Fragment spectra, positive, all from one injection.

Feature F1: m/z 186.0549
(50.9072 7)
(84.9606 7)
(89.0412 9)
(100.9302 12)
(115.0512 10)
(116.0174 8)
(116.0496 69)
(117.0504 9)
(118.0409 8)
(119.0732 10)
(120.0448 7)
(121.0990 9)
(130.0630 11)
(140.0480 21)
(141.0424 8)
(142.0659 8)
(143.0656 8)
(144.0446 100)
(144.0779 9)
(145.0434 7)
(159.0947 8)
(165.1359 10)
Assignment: Fragment formulas: 144.0446 C9H6NO+, 142.0659 C10H8N+, 140.0480 C10H6N+, 116.0496 C8H6N+. C11H8NO2+; most likely C11H7NO2 as [M+H]+. No structure assigned. Estimated probability 0.92. Eluted at 3.9 min.

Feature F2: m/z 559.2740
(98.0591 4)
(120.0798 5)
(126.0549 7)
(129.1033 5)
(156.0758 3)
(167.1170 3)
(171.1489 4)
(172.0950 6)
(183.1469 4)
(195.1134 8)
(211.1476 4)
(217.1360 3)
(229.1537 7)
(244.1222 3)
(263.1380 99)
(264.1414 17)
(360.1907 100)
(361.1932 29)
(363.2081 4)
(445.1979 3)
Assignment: Fragments: 360.1907 C19H26N3O4+, 195.1134 C10H15N2O2+. C28H39N4O8+; most likely C28H38N4O8 as [M+H]+. No structure assigned. Estimated probability 0.97. Eluted at 4.0 min.
Chance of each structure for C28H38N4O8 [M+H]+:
- CC(C)C(NC(=O)CCC(=O)O)C(=O)N1CCCC1C(=O)N1CCCC1C(=O)NC(Cc1ccccc1)C(=O)O (in silico): 14%
- other: 86%

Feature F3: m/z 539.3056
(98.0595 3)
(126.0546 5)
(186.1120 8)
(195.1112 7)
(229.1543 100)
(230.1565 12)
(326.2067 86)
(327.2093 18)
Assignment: Fragments: 326.2067 C16H28N3O4+, 229.1543 C11H21N2O3+, 186.1120 C9H16NO3+, 126.0546 C6H8NO2+. C26H43N4O8+; most likely C26H42N4O8 as [M+H]+. No structure assigned. Likely class: Polypeptides. Estimated probability 0.97. Eluted at 4.0 min.

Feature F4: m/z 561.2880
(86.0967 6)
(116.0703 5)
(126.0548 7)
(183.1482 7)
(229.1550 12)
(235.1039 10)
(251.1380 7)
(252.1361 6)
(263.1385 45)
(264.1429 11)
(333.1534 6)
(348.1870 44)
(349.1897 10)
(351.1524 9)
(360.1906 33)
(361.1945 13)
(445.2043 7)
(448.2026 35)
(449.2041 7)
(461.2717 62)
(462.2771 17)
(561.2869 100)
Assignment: C26H42N4NaO8+; most likely C26H42N4O8 as [M+Na]+. No structure assigned. Likely class: Polypeptides. Another ion of the same compound would help confirm this. Estimated probability 0.91. Eluted at 4.1 min.

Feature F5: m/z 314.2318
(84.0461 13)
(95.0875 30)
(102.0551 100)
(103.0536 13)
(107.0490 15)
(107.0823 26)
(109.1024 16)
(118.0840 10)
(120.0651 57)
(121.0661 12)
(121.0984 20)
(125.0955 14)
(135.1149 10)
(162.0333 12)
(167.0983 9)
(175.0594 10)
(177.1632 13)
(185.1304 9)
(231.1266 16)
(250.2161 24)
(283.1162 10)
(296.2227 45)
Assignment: Fragments: 296.2227 C17H30NO3+, 250.2161 C16H28NO+, 120.0651 C4H10NO3+, 102.0551 C4H8NO2+. The ion is C17H32NO4+. Estimated probability 0.99. Eluted at 4.4 min.

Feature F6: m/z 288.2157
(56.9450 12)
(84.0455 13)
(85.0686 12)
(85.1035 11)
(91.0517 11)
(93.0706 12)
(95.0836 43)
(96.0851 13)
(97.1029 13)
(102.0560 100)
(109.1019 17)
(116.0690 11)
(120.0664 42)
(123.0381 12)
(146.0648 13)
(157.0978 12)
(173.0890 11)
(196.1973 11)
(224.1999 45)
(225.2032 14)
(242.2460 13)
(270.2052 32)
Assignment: Main product ions: 224.1999 C14H26NO+, 120.0664 C4H10NO3+, 102.0560 C4H8NO2+. The ion is C15H30NO4+. Likely class: Carboxylic acids and derivatives. Estimated probability 0.99. Eluted at 5.5 min.

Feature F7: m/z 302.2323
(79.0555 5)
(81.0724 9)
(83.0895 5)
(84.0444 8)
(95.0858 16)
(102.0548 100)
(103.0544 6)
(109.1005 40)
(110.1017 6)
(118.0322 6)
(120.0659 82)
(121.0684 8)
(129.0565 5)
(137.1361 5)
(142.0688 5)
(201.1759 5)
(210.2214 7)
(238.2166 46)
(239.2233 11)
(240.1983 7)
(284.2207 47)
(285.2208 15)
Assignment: Neutral losses: H2O (water) to 284.2207. Level 3: C16H31NO4 | [M+H]+ | Thr-C12:0 or isomer | C(CCCCCCCCCC)C(=O)NC(C(=O)O)C(C)O Chain isomers are possible. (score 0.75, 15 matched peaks). Eluted at 5.9 min.

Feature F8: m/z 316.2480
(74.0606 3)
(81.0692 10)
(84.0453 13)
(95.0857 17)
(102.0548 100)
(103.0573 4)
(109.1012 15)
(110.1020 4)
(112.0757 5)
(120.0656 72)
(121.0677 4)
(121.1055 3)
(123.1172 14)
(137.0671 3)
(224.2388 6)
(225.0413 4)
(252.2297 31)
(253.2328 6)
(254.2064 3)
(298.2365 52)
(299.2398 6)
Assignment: Fragments: 298.2365 C17H32NO3+, 120.0656 C4H10NO3+, 102.0548 C4H8NO2+. The ion is C17H34NO4+. Estimated probability 1.00. Eluted at 6.2 min.

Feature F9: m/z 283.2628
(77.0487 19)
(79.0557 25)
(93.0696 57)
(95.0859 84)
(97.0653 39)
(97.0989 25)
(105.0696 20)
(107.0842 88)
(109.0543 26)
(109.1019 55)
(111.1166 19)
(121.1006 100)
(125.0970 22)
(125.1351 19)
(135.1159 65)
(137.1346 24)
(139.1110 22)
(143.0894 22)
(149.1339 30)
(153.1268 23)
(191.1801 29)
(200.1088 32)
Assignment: Main product ions: 135.1159 C10H15+, 121.1006 C9H13+, 109.1019 C8H13+, 107.0842 C8H11+, 95.0859 C7H11+, 93.0696 C7H9+. The ion is C18H35O2+. Estimated probability 1.00. Eluted at 7.3 min.

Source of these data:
Source given for the study: environmental samples
MS platform: maXis
Preparation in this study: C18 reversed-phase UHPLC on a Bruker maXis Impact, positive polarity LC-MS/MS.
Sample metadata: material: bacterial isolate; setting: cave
Data set: Cave Bacteria Metabolic Profiling
Keywords: Cave Bacteria
